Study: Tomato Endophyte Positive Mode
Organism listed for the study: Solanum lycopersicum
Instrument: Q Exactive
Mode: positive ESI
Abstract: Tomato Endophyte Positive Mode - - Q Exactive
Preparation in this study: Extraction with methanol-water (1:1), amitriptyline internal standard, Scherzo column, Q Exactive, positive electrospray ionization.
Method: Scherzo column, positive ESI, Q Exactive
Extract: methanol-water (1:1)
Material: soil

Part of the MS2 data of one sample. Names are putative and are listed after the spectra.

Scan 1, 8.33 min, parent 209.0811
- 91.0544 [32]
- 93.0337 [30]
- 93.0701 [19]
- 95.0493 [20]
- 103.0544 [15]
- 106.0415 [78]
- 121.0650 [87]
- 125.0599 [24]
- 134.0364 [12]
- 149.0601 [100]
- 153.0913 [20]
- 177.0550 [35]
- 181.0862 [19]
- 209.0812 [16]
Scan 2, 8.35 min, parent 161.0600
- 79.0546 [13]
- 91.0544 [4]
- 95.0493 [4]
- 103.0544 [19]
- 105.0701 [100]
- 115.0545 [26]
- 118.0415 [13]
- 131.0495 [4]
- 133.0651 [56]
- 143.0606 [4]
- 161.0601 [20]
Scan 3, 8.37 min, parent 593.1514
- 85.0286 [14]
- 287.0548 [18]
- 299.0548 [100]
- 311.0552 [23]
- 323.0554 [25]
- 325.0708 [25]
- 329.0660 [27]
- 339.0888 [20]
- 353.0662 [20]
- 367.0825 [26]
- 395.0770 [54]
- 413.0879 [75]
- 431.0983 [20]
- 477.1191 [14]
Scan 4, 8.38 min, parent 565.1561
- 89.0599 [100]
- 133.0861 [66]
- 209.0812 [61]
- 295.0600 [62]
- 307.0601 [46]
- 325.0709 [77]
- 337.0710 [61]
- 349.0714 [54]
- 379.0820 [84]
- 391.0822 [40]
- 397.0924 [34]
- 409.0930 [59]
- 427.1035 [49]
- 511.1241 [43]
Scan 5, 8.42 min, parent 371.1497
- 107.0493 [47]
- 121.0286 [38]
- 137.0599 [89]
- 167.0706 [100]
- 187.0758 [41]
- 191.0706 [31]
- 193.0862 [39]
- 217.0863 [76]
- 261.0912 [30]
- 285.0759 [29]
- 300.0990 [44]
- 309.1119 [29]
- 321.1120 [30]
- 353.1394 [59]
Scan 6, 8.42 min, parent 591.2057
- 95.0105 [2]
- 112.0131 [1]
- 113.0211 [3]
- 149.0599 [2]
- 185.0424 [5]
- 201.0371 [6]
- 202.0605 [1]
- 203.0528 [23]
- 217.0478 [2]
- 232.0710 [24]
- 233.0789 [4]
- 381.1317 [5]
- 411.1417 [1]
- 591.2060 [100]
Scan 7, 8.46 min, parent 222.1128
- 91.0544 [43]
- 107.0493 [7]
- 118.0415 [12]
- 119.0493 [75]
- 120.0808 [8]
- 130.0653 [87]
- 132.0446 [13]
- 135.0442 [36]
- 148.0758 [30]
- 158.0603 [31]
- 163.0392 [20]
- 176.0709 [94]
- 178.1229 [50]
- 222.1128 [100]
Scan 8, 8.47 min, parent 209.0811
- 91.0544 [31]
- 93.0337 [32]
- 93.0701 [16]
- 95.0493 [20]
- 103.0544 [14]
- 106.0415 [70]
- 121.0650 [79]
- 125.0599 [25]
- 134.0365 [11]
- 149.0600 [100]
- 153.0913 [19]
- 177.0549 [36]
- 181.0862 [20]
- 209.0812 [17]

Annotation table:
1 (209.0811): Ion formula C11H13O4+; adduct and structure open.
Assigned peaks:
  209.0812 = C11H13O4+ precursor
  181.0862 = C10H13O3+
  177.0550 = C10H9O3+
  153.0913 = C9H13O2+
  149.0601 = C9H9O2+
  134.0364 = C8H6O2+•
  125.0599 = C7H9O2+
  121.0650 = C8H9O+
  106.0415 = C7H6O+•
  103.0544 = C8H7+
  95.0493 = C6H7O+
  93.0701 = C7H9+
  93.0337 = C6H5O+
  91.0544 = C7H7+
2 (161.0600): Ion formula C10H9O2+; adduct and structure open.
Assigned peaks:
  161.0601 = C10H9O2+ precursor
  133.0651 = C9H9O+
  118.0415 = C8H6O+•
  115.0545 = C9H7+
  105.0701 = C8H9+
  103.0544 = C8H7+
  95.0493 = C6H7O+
  79.0546 = C6H7+
3 (593.1514): Ion formula C27H29O15+; adduct and structure open. Likely class: Flavonoids. (p = 1.00).
Assigned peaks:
  477.1191 = C26H21O9+
  431.0983 = C21H19O10+
  413.0879 = C21H17O9+
  395.0770 = C21H15O8+
  367.0825 = C20H15O7+
  353.0662 = C19H13O7+
  329.0660 = C17H13O7+
  325.0708 = C18H13O6+
  323.0554 = C18H11O6+
  311.0552 = C17H11O6+
  299.0548 = C16H11O6+
  287.0548 = C15H11O6+
  85.0286 = C4H5O2+
4 (565.1561): Likely formula C26H28O14 ([M+H]+, ion C26H29O14+). (p = 0.84).
Assigned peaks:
  511.1241 = C26H23O11+
  427.1035 = C22H19O9+
  397.0924 = C21H17O8+
  337.0710 = C19H13O6+
  325.0709 = C18H13O6+
  307.0601 = C18H11O5+
  295.0600 = C17H11O5+
  209.0812 = C11H13O4+
  133.0861 = C6H13O3+
  89.0599 = C4H9O2+
5 (371.1497): Best ion formula, uncertain: C21H23O6+. (p = 0.72).
Assigned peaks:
  353.1394 = C21H21O5+
  321.1120 = C20H17O4+
  309.1119 = C19H17O4+
  300.0990 = C17H16O5+•
  285.0759 = C16H13O5+
  261.0912 = C18H13O2+
  217.0863 = C13H13O3+
  193.0862 = C11H13O3+
  191.0706 = C11H11O3+
  187.0758 = C12H11O2+
  167.0706 = C9H11O3+
  137.0599 = C8H9O2+
  121.0286 = C7H5O2+
  107.0493 = C7H7O+
6 (591.2057): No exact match. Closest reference: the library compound, COc1ccc(C(OC2OC(CO)C(O)C(O)C2O)C(CO)Oc2ccc(C=CCO)cc2OC)cc1O ([M+Na]+ 561.1942), shifted by +30.0106 (+CH2O). (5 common, 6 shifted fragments) So [M+Na]+ of C27H36O13. The scaffold is a hypothesis.
Assigned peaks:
  591.2060 = C27H36NaO13+ precursor
  411.1417 = C21H24NaO7+
  381.1317 = C20H22NaO6+
  232.0710 = C11H13NaO4+•
  203.0528 = C6H12NaO6+
  201.0371 = C6H10NaO6+
  185.0424 = C6H10NaO5+
  149.0599 = C9H9O2+
  113.0211 = C3H6NaO3+
7 (222.1128): Ion formula C12H16NO3+; adduct and structure open.
Assigned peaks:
  222.1128 = C12H16NO3+ precursor
  178.1229 = C11H16NO+
  176.0709 = C10H10NO2+
  163.0392 = C9H7O3+
  158.0603 = C10H8NO+
  148.0758 = C9H10NO+
  135.0442 = C8H7O2+
  132.0446 = C8H6NO+
  130.0653 = C9H8N+
  120.0808 = C8H10N+
  119.0493 = C8H7O+
  118.0415 = C8H6O+•
  107.0493 = C7H7O+
  91.0544 = C7H7+
8 (209.0811): Ion formula C11H13O4+; adduct and structure open. (p = 1.00).
Assigned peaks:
  209.0812 = C11H13O4+ precursor
  181.0862 = C10H13O3+
  177.0549 = C10H9O3+
  153.0913 = C9H13O2+
  149.0600 = C9H9O2+
  134.0365 = C8H6O2+•
  125.0599 = C7H9O2+
  121.0650 = C8H9O+
  106.0415 = C7H6O+•
  103.0544 = C8H7+
  95.0493 = C6H7O+
  93.0701 = C7H9+
  93.0337 = C6H5O+
  91.0544 = C7H7+
